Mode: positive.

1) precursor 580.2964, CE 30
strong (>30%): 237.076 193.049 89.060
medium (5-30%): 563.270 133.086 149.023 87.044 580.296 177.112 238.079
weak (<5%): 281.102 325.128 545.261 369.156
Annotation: Ion C26H46NO13+, likely [M+NH4]+ of C26H42O13; structure open. Likely class: Benzene and substituted derivatives. Estimated probability 0.99. It comes off at 550 s.
Peak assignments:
- m/z 580.296 precursor
- m/z 563.270 C26H43O13+
- m/z 237.076 C12H13O5+
- m/z 193.049 C10H9O4+
- m/z 177.112 C8H17O4+
- m/z 149.023 C8H5O3+
- m/z 89.060 C4H9O2+
- m/z 87.044 C4H7O2+

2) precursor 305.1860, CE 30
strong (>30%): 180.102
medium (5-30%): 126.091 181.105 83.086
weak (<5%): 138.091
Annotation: C17H25N2O3+ fits the precursor and fragments; [M+H]+ of C17H24N2O3. Structure not assigned. It comes off at 550 s.
Peak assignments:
- m/z 180.102 C10H14NO2+
- m/z 138.091 C8H12NO+
- m/z 126.091 C7H12NO+
- m/z 83.086 C6H11+

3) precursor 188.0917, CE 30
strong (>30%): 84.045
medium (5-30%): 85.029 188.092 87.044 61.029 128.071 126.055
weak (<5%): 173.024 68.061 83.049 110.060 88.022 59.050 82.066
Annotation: The ion is C8H14NO4+. Estimated probability 1.00. It comes off at 551 s.
Peak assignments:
- m/z 188.092 precursor
- m/z 128.071 C6H10NO2+
- m/z 126.055 C6H8NO2+
- m/z 87.044 C4H7O2+
- m/z 85.029 C4H5O2+
- m/z 84.045 C4H6NO+
- m/z 61.029 C2H5O2+

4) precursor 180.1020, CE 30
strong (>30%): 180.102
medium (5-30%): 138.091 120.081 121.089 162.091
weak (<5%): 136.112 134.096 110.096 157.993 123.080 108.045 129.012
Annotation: The ion is C10H14NO2+. Estimated probability 0.99. It comes off at 552 s.
Peak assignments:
- m/z 180.102 precursor
- m/z 162.091 C10H12NO+
- m/z 138.091 C8H12NO+
- m/z 136.112 C9H14N+
- m/z 134.096 C9H12N+
- m/z 123.080 C8H11O+
- m/z 121.089 C8H11N+•
- m/z 120.081 C8H10N+
- m/z 110.096 C7H12N+
- m/z 108.045 C6H6NO+

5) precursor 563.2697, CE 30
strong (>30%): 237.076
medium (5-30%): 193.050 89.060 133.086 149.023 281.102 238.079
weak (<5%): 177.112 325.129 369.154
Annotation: Ion C26H43O13+, likely [M+H]+ of C26H42O13; structure open. Likely class: Benzene and substituted derivatives. Estimated probability 0.96. It comes off at 555 s.
Peak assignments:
- m/z 281.102 C14H17O6+
- m/z 237.076 C12H13O5+
- m/z 193.050 C10H9O4+
- m/z 149.023 C8H5O3+
- m/z 89.060 C4H9O2+
Chance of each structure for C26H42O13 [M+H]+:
- O=C(OCCOCCOCCOCCO)c1ccc(C(=O)OCCOCCOCCOCCOCCO)cc1 (in silico), p=0.09
- O=C(OCCOCCOCCOCCO)c1ccccc1C(=O)OCCOCCOCCOCCOCCO (in silico), p=0.05
- none of these, p=0.86

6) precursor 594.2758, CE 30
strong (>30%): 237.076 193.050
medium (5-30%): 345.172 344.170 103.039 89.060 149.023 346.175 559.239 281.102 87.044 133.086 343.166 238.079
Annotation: The ion is C26H44NO14+. Likely class: Benzene and substituted derivatives. Estimated probability 0.96. It comes off at 560 s.
Peak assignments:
- m/z 559.239 C26H39O13+
- m/z 344.170 C16H26NO7+
- m/z 281.102 C14H17O6+
- m/z 237.076 C12H13O5+
- m/z 193.050 C10H9O4+
- m/z 149.023 C8H5O3+
- m/z 103.039 C4H7O3+
- m/z 89.060 C4H9O2+
- m/z 87.044 C4H7O2+

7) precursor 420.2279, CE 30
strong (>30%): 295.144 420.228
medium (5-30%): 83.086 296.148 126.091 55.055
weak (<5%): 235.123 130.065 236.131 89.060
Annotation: Tentative composition C25H30N3O3+. Estimated probability 0.71. It comes off at 561 s.
Peak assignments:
- m/z 420.228 precursor
- m/z 295.144 C18H19N2O2+
- m/z 235.123 C16H15N2+
- m/z 126.091 C7H12NO+
- m/z 83.086 C6H11+
- m/z 55.055 C4H7+

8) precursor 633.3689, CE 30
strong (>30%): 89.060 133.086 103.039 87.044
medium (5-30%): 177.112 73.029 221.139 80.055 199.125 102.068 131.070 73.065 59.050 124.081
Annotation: Ion C28H57O15+, likely [M+H]+ of C28H56O15; structure open. Estimated probability 0.96. It comes off at 561 s.
Peak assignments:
- m/z 221.139 C10H21O5+
- m/z 177.112 C8H17O4+
- m/z 131.070 C6H11O3+
- m/z 103.039 C4H7O3+
- m/z 89.060 C4H9O2+
- m/z 87.044 C4H7O2+
- m/z 73.065 C4H9O+
- m/z 73.029 C3H5O2+
- m/z 59.050 C3H7O+
Chance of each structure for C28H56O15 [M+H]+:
- COC(=O)CCOCCOCCOCCOCCOCCOCCOCCOCCOCCOCCOCCOCCO, p=0.20
- none of these, p=0.80

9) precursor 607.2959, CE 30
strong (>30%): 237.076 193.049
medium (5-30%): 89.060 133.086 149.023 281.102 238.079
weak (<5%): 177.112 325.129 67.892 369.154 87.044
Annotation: Ion C28H47O14+, likely [M+H]+ of C28H46O14; structure open. Likely class: Benzene and substituted derivatives. Estimated probability 0.94. It comes off at 564 s.
Peak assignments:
- m/z 281.102 C14H17O6+
- m/z 237.076 C12H13O5+
- m/z 193.049 C10H9O4+
- m/z 177.112 C8H17O4+
- m/z 149.023 C8H5O3+
- m/z 89.060 C4H9O2+
Chance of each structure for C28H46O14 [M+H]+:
- O=C(OCCOCCOCCOCCOCCO)c1ccc(C(=O)OCCOCCOCCOCCOCCO)cc1, p=0.30
- O=C(OCCOCCOCCOCCOCCO)c1ccccc1C(=O)OCCOCCOCCOCCOCCO (in silico), p=0.03
- none of these, p=0.67

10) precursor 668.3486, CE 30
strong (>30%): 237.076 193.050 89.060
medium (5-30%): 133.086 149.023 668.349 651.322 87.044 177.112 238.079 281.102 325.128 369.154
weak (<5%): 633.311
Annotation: Ion C30H54NO15+, likely [M+NH4]+ of C30H50O15; structure open. Likely class: Benzene and substituted derivatives. Estimated probability 0.97. It comes off at 569 s.
Peak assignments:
- m/z 668.349 precursor
- m/z 651.322 C30H51O15+
- m/z 633.311 C30H49O14+
- m/z 325.128 C16H21O7+
- m/z 281.102 C14H17O6+
- m/z 237.076 C12H13O5+
- m/z 193.050 C10H9O4+
- m/z 177.112 C8H17O4+
- m/z 149.023 C8H5O3+
- m/z 89.060 C4H9O2+
- m/z 87.044 C4H7O2+

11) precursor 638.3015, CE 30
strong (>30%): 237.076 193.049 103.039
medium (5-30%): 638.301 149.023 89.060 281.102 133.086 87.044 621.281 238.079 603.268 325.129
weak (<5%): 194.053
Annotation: Ion C28H48NO15+, likely [M+NH4]+ of C28H44O15; structure open. Likely class: Benzene and substituted derivatives. Estimated probability 0.96. It comes off at 570 s.
Peak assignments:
- m/z 638.301 precursor
- m/z 325.129 C16H21O7+
- m/z 281.102 C14H17O6+
- m/z 237.076 C12H13O5+
- m/z 193.049 C10H9O4+
- m/z 149.023 C8H5O3+
- m/z 103.039 C4H7O3+
- m/z 89.060 C4H9O2+
- m/z 87.044 C4H7O2+

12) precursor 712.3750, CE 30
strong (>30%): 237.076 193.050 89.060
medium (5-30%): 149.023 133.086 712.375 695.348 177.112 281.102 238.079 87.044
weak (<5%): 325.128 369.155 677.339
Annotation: Ion C32H58NO16+, likely [M+NH4]+ of C32H54O16; structure open. Likely class: Benzene and substituted derivatives. Estimated probability 0.97. It comes off at 577 s.
Peak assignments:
- m/z 712.375 precursor
- m/z 695.348 C32H55O16+
- m/z 677.339 C32H53O15+
- m/z 369.155 C18H25O8+
- m/z 325.128 C16H21O7+
- m/z 281.102 C14H17O6+
- m/z 237.076 C12H13O5+
- m/z 193.050 C10H9O4+
- m/z 177.112 C8H17O4+
- m/z 149.023 C8H5O3+
- m/z 89.060 C4H9O2+
- m/z 87.044 C4H7O2+
Chance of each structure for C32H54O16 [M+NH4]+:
- O=C(OCCOCCOCCOCCOCCOCCO)c1ccccc1C(=O)OCCOCCOCCOCCOCCOCCO (in silico), p=0.09
- O=C(OCCOCCOCCOCCOCCOCCO)c1ccc(C(=O)OCCOCCOCCOCCOCCOCCO)cc1 (in silico), p=0.03
- none of these, p=0.88

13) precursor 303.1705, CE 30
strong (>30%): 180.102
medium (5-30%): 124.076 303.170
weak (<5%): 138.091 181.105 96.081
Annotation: Tentative composition C17H23N2O3+. Estimated probability 0.53. It comes off at 580 s.
Peak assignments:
- m/z 303.170 precursor
- m/z 180.102 C10H14NO2+
- m/z 138.091 C8H12NO+
- m/z 124.076 C7H10NO+

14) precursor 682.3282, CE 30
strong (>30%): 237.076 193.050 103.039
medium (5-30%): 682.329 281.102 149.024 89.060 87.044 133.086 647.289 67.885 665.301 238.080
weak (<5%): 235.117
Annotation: Ion C30H52NO16+, likely [M+NH4]+ of C30H48O16; structure open. Likely class: Benzene and substituted derivatives. Estimated probability 0.97. It comes off at 580 s.
Peak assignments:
- m/z 682.329 precursor
- m/z 665.301 C30H49O16+
- m/z 647.289 C30H47O15+
- m/z 281.102 C14H17O6+
- m/z 237.076 C12H13O5+
- m/z 235.117 C10H19O6+
- m/z 193.050 C10H9O4+
- m/z 149.024 C8H5O3+
- m/z 103.039 C4H7O3+
- m/z 89.060 C4H9O2+
- m/z 87.044 C4H7O2+

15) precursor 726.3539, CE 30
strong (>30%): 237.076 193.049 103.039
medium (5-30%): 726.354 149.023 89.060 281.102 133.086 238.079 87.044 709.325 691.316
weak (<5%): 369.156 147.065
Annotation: Ion C32H56NO17+, likely [M+NH4]+ of C32H52O17; structure open. Likely class: Benzene and substituted derivatives. Estimated probability 0.92. It comes off at 586 s.
Peak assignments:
- m/z 726.354 precursor
- m/z 709.325 C32H53O17+
- m/z 691.316 C32H51O16+
- m/z 369.156 C18H25O8+
- m/z 281.102 C14H17O6+
- m/z 237.076 C12H13O5+
- m/z 193.049 C10H9O4+
- m/z 149.023 C8H5O3+
- m/z 103.039 C4H7O3+
- m/z 89.060 C4H9O2+
- m/z 87.044 C4H7O2+

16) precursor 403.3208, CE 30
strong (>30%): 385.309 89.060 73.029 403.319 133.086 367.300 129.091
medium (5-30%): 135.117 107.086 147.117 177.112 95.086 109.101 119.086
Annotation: The ion is C26H43O3+. Estimated probability 0.97. It comes off at 588 s.
Peak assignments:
- m/z 403.319 precursor
- m/z 385.309 C26H41O2+
- m/z 367.300 C26H39O+
- m/z 147.117 C11H15+
- m/z 135.117 C10H15+
- m/z 129.091 C7H13O2+
- m/z 119.086 C9H11+
- m/z 109.101 C8H13+
- m/z 107.086 C8H11+
- m/z 95.086 C7H11+
- m/z 73.029 C3H5O2+

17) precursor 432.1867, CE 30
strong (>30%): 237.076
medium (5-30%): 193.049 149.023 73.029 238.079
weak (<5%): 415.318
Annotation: Ion C19H30NO10+, likely [M+NH4]+ of C19H26O10; structure open. Likely class: Benzene and substituted derivatives. Estimated probability 0.96. It comes off at 591 s.
Peak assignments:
- m/z 237.076 C12H13O5+
- m/z 193.049 C10H9O4+
- m/z 149.023 C8H5O3+
- m/z 73.029 C3H5O2+

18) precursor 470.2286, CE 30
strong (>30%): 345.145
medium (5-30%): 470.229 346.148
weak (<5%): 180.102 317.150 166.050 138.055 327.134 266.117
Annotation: No annotation. It comes off at 595 s.

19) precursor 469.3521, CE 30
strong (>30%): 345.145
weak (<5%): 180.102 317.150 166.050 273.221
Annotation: No confident match or formula. It comes off at 596 s.

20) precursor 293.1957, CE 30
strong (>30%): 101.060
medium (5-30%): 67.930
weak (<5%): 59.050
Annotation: Ion C14H29O6+, likely [M+H]+ of C14H28O6; structure open. Estimated probability 0.98. It comes off at 596 s.
Peak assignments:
- m/z 101.060 C5H9O2+

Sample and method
Instrument: Thermo Scientific Q Exactive Plus
